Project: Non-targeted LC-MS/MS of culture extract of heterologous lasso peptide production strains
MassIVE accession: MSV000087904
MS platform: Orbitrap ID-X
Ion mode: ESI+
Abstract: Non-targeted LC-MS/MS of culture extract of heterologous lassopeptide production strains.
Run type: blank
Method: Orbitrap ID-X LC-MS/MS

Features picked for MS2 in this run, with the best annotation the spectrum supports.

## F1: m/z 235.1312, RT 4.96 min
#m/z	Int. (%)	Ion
55.054	5.8	C4H7+
57.070	100.0	C4H9+
67.054	5.2	C5H7+
69.070	3.5
79.054	5.3	C6H7+
81.034	4.1	C5H5O+
81.070	6.3	C6H9+
87.044	3.8
89.060	4.3
91.054	3.1
93.070	5.3	C7H9+
95.049	4.5	C6H7O+
95.085	5.9	C7H11+
103.039	4.3	C4H7O3+
105.070	5.5	C8H9+
107.085	5.1	C8H11+
109.101	3.4
119.086	3.1
123.044	4.2	C7H7O2+
179.107	31.9	C11H15O2+ (loss of CH5NaO)
235.131	5.4	precursor
Composition C12H20NaO3+; not identified further. Estimated probability 0.94.
Structure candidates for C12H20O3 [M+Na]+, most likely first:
  Dihydrojasmonic Acid, CCCCCC1C(=O)CCC1CC(=O)O 0.28
  something else 0.72

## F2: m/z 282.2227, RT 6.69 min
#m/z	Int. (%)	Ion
57.070	7.3	C4H9+
67.054	3.9
69.070	5.5	C5H9+
81.070	6.1	C6H9+
95.085	4.7	C7H11+
134.096	100.0	C9H12N+
210.127	3.7
211.135	11.3	C15H17N+•
264.270	5.8
282.222	97.2	precursor
Composition C20H28N+; not identified further. Estimated probability 1.00.
Structure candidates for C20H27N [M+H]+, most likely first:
  DBDPA, CC(C)(C)c1ccc(Nc2ccc(C(C)(C)C)cc2)cc1 0.08
  N-phenyl-4-(2,4,4-trimethylpentan-2-yl)aniline, CC(C)(C)CC(C)(C)c1ccc(Nc2ccccc2)cc1 0.05
  something else 0.87

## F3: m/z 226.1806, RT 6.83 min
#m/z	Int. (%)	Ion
55.054	100.0	C4H7+
57.070	46.7	C4H9+
67.054	35.9	C5H7+
69.070	43.4	C5H9+
79.054	36.5	C6H7+
81.070	67.8	C6H9+
83.085	39.4	C6H11+
86.060	11.8
91.054	23.2
93.070	30.2	C7H9+
95.085	58.5	C7H11+
97.065	12.8	C6H9O+
97.101	24.0	C7H13+
100.076	10.4	C5H10NO+
107.085	32.5	C8H11+
121.101	19.8	C9H13+
124.112	11.6	C8H14N+
134.096	57.4
144.139	10.6
163.148	19.8	C12H19+ (loss of CH5NO2)
180.175	33.2	C12H22N+ (loss of CH2O2)
208.170	9.9
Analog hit: FA 13:1;O2 | [M+H-H2O]+ | delta -0.9840 | +HN -O. (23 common, 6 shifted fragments) That gives C13H24NO2+. Likely change: O replaced by NH (such as acid to amide). The scaffold is a hypothesis.

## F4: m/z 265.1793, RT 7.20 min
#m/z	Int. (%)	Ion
55.054	48.5	C4H7+
57.070	45.7	C4H9+
67.054	45.2	C5H7+
69.070	43.3	C5H9+
71.049	14.7
79.054	22.1	C6H7+
81.033	100.0	C5H5O+
81.070	60.7	C6H9+
83.085	23.4	C6H11+
91.054	18.7	C7H7+
93.070	39.5	C7H9+
95.049	57.0	C6H7O+
95.085	56.9	C7H11+
97.101	13.0	C7H13+
107.049	41.2
107.085	14.0	C8H11+
109.065	31.4	C7H9O+
109.101	25.1	C8H13+
121.101	20.8	C9H13+
123.080	17.5	C8H11O+
165.128	24.7	C11H17O+
265.179	19.3	precursor
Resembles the [M+H]+ spectrum of FA 18:3;O (m/z 295.2268); the precursor differs by -C2H6. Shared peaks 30, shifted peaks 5. Likely C16H24O3, observed as [M+H]+. Treat the relationship as a lead only.

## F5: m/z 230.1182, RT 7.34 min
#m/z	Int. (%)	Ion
55.018	3.6	C3H3O+
58.065	3.1
68.049	24.4	C4H6N+
96.044	41.5	C5H6NO+
118.041	3.1
122.060	5.3	C7H8NO+
133.065	33.5	C9H9O+ (loss of C5H7NO)
161.060	100.0	C10H9O2+ (loss of C4H7N)
230.118	12.5	precursor
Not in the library, but it fragments like Piperlotine A (COc1ccc(C=CC(=O)N2CCCC2)cc1) offset by -2.0157 = -H2. (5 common, 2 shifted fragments) Likely C14H15NO2, observed as [M+H]+. Suggests two fewer hydrogens (one more ring or double bond). Treat the relationship as a lead only.

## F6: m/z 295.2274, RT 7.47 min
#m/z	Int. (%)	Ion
57.070	51.8	C4H9+
67.054	49.8	C5H7+
69.070	22.3	C5H9+
71.049	47.2	C4H7O+
79.054	43.8	C6H7+
81.070	93.7	C6H9+
85.065	37.9	C5H9O+
91.054	23.4	C7H7+
93.070	53.9	C7H9+
95.049	100.0	C6H7O+
95.085	82.8	C7H11+
97.065	24.0	C6H9O+
99.044	79.1	C5H7O2+
105.070	26.7	C8H9+
107.085	36.1	C8H11+
109.065	25.3	C7H9O+
109.101	47.4	C8H13+
119.085	32.1	C9H11+
121.101	29.6	C9H13+
133.101	30.2
135.117	21.5	C10H15+
147.117	22.5	C11H15+
Composition C18H31O3+; not identified further. Estimated probability 1.00.

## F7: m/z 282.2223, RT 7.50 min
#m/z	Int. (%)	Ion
57.070	10.9	C4H9+
67.054	3.2
69.070	4.8	C5H9+
71.049	3.3
81.070	7.6	C6H9+
82.073	4.6
87.044	3.0
93.069	3.0
95.085	11.9	C7H11+
96.089	4.2
134.096	87.6	C9H12N+
200.203	2.9
211.135	10.8	C15H17N+•
264.269	3.9
282.222	100.0	precursor
Composition C20H28N+; not identified further. Estimated probability 1.00.
Structure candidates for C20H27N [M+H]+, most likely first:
  DBDPA, CC(C)(C)c1ccc(Nc2ccc(C(C)(C)C)cc2)cc1 0.08
  N-phenyl-4-(2,4,4-trimethylpentan-2-yl)aniline, CC(C)(C)CC(C)(C)c1ccc(Nc2ccccc2)cc1 0.05
  something else 0.87

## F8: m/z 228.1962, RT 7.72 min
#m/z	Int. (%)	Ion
55.054	62.2	C4H7+
57.070	30.3	C4H9+
67.054	58.0	C5H7+
69.070	26.0	C5H9+
71.085	3.7
72.044	7.5	C3H6NO+
79.054	8.1	C6H7+
81.070	55.3	C6H9+
83.085	22.2	C6H11+
91.054	9.3	C7H7+
93.070	9.3	C7H9+
95.085	100.0	C7H11+
97.101	11.1	C7H13+
102.091	6.2	C5H12NO+
107.086	5.4	C8H11+
109.101	39.3	C8H13+
111.080	3.8
116.107	5.3	C6H14NO+
119.085	7.3	C9H11+
133.101	7.8
175.148	8.9	C13H19+ (loss of 2 H2O + NH3)
210.223	4.1
Composition C13H26NO2+; not identified further. Estimated probability 1.00.

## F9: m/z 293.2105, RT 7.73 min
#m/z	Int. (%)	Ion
57.070	24.6	C4H9+
67.054	28.5	C5H7+
71.049	18.6	C4H7O+
79.054	17.6	C6H7+
81.033	23.6	C5H5O+
81.070	47.3	C6H9+
91.054	16.6	C7H7+
93.070	29.6	C7H9+
95.049	100.0	C6H7O+
95.085	40.0	C7H11+
97.065	14.9	C6H9O+
99.044	28.3	C5H7O2+
105.070	15.4	C8H9+
107.049	26.0	C7H7O+
107.085	17.7	C8H11+
109.065	36.1	C7H9O+
109.101	17.3	C8H13+
119.086	17.7	C9H11+
121.101	17.1	C9H13+
123.080	25.5	C8H11O+
133.101	15.4
293.210	65.1	precursor
Composition C18H29O3+; not identified further. Class: Fatty Acyls. Estimated probability 1.00.

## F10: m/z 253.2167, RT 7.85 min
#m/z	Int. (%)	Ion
55.054	29.9	C4H7+
57.033	23.2	C3H5O+
57.070	44.9	C4H9+
67.054	65.3	C5H7+
69.070	23.1	C5H9+
71.049	24.1	C4H7O+
71.086	12.2	C5H11+
79.054	24.5	C6H7+
81.070	90.5	C6H9+
83.085	11.5	C6H11+
85.065	19.1	C5H9O+
91.054	14.5	C7H7+
93.070	25.1	C7H9+
95.085	100.0	C7H11+
99.044	10.2
105.070	11.8	C8H9+
107.085	20.1	C8H11+
109.101	37.3	C8H13+
119.086	10.2	C9H11+
121.101	13.7	C9H13+
123.117	13.5	C9H15+
133.101	11.3
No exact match. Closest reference: FA 18:2;O ([M+H-H2O]+ 279.2319), shifted by -26.0157 (-C2H2). 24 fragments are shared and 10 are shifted. That gives C16H29O2+. The scaffold is a hypothesis.

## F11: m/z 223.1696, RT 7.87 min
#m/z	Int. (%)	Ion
55.054	29.6	C4H7+
57.033	17.5	C3H5O+
57.070	62.5	C4H9+
67.054	44.5	C5H7+
69.070	21.1	C5H9+
71.085	16.2	C5H11+
73.047	36.8
79.054	36.9	C6H7+
81.033	100.0	C5H5O+
81.070	63.1	C6H9+
83.049	16.4	C5H7O+
93.070	45.0	C7H9+
95.049	75.6	C6H7O+
95.085	40.0	C7H11+
97.065	35.2	C6H9O+
107.085	29.9	C8H11+
109.064	28.4	C7H9O+
109.101	14.4	C8H13+
121.101	22.6	C9H13+
123.080	18.9	C8H11O+
167.086	22.5
223.170	18.3	precursor
Ion C14H23O2+, likely [M+H]+ of C14H22O2; structure open. Estimated probability 0.84.

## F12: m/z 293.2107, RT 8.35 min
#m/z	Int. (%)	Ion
57.070	25.9	C4H9+
67.054	23.7	C5H7+
79.054	14.8	C6H7+
81.033	32.9	C5H5O+
81.070	35.8	C6H9+
85.065	12.6	C5H9O+
91.054	16.0	C7H7+
93.070	14.8	C7H9+
95.049	100.0	C6H7O+
95.085	26.1	C7H11+
99.044	25.3	C5H7O2+
105.070	14.0	C8H9+
107.049	24.1	C7H7O+
107.085	18.3	C8H11+
109.065	33.5	C7H9O+
109.101	14.0	C8H13+
119.086	14.0	C9H11+
123.081	21.4	C8H11O+
133.101	13.3
137.096	15.0	C9H13O+
151.075	13.0	C9H11O2+
293.210	66.2	precursor
Formula only (level 4): ion C18H29O3+; adduct uncertain.
